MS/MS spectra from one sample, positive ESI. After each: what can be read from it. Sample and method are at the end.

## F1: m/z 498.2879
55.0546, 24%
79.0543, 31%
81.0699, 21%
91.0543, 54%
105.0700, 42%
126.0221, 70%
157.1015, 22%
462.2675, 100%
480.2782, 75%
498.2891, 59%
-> The ion is C26H44NO6S+. tR 6.8 min. CE 53.
Peak assignments: 498.2891: precursor; 480.2782: C26H42NO5S+; 462.2675: C26H40NO4S+; 157.1015: C12H13+; 126.0221: C2H8NO3S+; 105.0700: C8H9+; 91.0543: C7H7+; 81.0699: C6H9+; 79.0543: C6H7+; 55.0546: C4H7+

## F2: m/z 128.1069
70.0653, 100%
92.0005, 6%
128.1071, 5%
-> The ion is C7H14NO+. tR 6.8 min. CE 53.
Peak assignments: 128.1071: precursor; 70.0653: C4H8N+

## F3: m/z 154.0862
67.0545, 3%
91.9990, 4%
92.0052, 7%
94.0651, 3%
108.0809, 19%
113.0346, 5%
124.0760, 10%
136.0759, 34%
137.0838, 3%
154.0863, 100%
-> Ion C8H12NO2+, likely [M+H]+ of C8H11NO2; structure open. tR 6.9 min. CE 53.
Peak assignments: 154.0863: precursor; 136.0759: C8H10NO+; 124.0760: C7H10NO+; 108.0809: C7H10N+; 94.0651: C6H8N+; 67.0545: C5H7+
Ranked candidates for C8H11NO2 [M+H]+: 4-Deoxypyridoxine, Cc1ncc(CO)c(C)c1O 36%; 5-(hydroxymethyl)-2,6-dimethylpyridin-3-ol, Cc1nc(C)c(CO)cc1O 4%; 4-(hydroxymethyl)-2,5-dimethylpyridin-3-ol, Cc1cnc(C)c(O)c1CO 3%; other 57%

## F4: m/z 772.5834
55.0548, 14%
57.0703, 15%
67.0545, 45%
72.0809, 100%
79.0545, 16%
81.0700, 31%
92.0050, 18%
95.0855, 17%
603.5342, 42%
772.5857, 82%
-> CCCCCCCCC=CCCCCCCCC(=O)OCC(COP(=O)(O)OCCN(C)C)OC(=O)CCCCCCCC=CCCCCCCCC or a close isomer (C43H82NO8P, [M+H]+). tR 6.9 min. CE 53.
Peak assignments: 772.5857: precursor; 603.5342: C39H71O4+; 95.0855: C7H11+; 81.0700: C6H9+; 79.0545: C6H7+; 72.0809: C4H10N+; 67.0545: C5H7+; 57.0703: C4H9+; 55.0548: C4H7+
Ranked candidates for C43H82NO8P [M+H]+: CCCCCCCCC=CCCCCCCCC(=O)OCC(COP(=O)(O)OCCN(C)C)OC(=O)CCCCCCCC=CCCCCCCCC 20%; PE-NMe2(22:2(13Z,16Z)/14:0), CCCCCC=CCC=CCCCCCCCCCCCC(=O)OCC(COP(=O)(O)OCCN(C)C)OC(=O)CCCCCCCCCCCCC 6%; PE-NMe2(14:0/22:2(13Z,16Z)), CCCCCC=CCC=CCCCCCCCCCCCC(=O)OC(COC(=O)CCCCCCCCCCCCC)COP(=O)(O)OCCN(C)C 6%; PE-NMe2(20:2(11Z,14Z)/16:0), CCCCCC=CCC=CCCCCCCCCCC(=O)OCC(COP(=O)(O)OCCN(C)C)OC(=O)CCCCCCCCCCCCCCC 4%; PE-NMe2(16:0/20:2(11Z,14Z)), CCCCCC=CCC=CCCCCCCCCCC(=O)OC(COC(=O)CCCCCCCCCCCCCCC)COP(=O)(O)OCCN(C)C 4%; other 60%

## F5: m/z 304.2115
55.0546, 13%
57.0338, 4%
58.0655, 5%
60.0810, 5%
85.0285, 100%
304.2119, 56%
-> Fragments are those of a acylcarnitine. Mass fits CAR 8:0;O, C15H29NO5, as [M+H]+. The places of the oxygens and of any double bond are not determined. tR 7.2 min. CE 53.
Peak assignments: 304.2119: precursor; 85.0285: C4H5O2+; 60.0810: C3H10N+; 58.0655: C3H8N+; 57.0338: C3H5O+; 55.0546: C4H7+

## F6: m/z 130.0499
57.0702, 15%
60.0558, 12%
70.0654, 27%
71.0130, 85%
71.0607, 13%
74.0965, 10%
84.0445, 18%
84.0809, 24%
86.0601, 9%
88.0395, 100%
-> The ion is C5H8NO3+. May be an in-source fragment. tR 7.2 min. CE 53.
Peak assignments: 88.0395: C3H6NO2+; 86.0601: C4H8NO+; 84.0445: C4H6NO+; 71.0130: C3H3O2+

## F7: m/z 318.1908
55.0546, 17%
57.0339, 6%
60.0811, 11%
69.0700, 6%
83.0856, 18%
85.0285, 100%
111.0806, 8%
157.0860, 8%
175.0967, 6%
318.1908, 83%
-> [M+H]+ of CAR 8:1;O2, C15H27NO6 (rule-based lipid annotation). tR 7.2 min. CE 53.
Peak assignments: 318.1908: precursor; 175.0967: C8H15O4+; 157.0860: C8H13O3+; 111.0806: C7H11O+; 85.0285: C4H5O2+; 83.0856: C6H11+; 69.0700: C5H9+; 60.0811: C3H10N+; 57.0339: C3H5O+; 55.0546: C4H7+

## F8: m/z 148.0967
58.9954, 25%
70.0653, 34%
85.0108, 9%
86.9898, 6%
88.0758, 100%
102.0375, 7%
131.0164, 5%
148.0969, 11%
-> The ion is C6H14NO3+. This ion alone may not settle the call. tR 7.3 min. CE 53.
Peak assignments: 148.0969: precursor; 88.0758: C4H10NO+; 70.0653: C4H8N+

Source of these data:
Organism: Mus musculus
Instrument: Thermo Q Exactive Orbitrap
Preparation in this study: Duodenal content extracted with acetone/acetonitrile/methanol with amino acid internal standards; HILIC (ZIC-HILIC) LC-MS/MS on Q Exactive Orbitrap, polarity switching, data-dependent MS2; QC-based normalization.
Treatment: vehicle (saline)
Material: duodenum intestinal content
Time: 4 h after injection
Sample metadata: chromatography: HILIC; Merck SeQuant ZIC-HILIC (150 x 2.1 mm, 5 µm); treatment group: Vehicle
Title: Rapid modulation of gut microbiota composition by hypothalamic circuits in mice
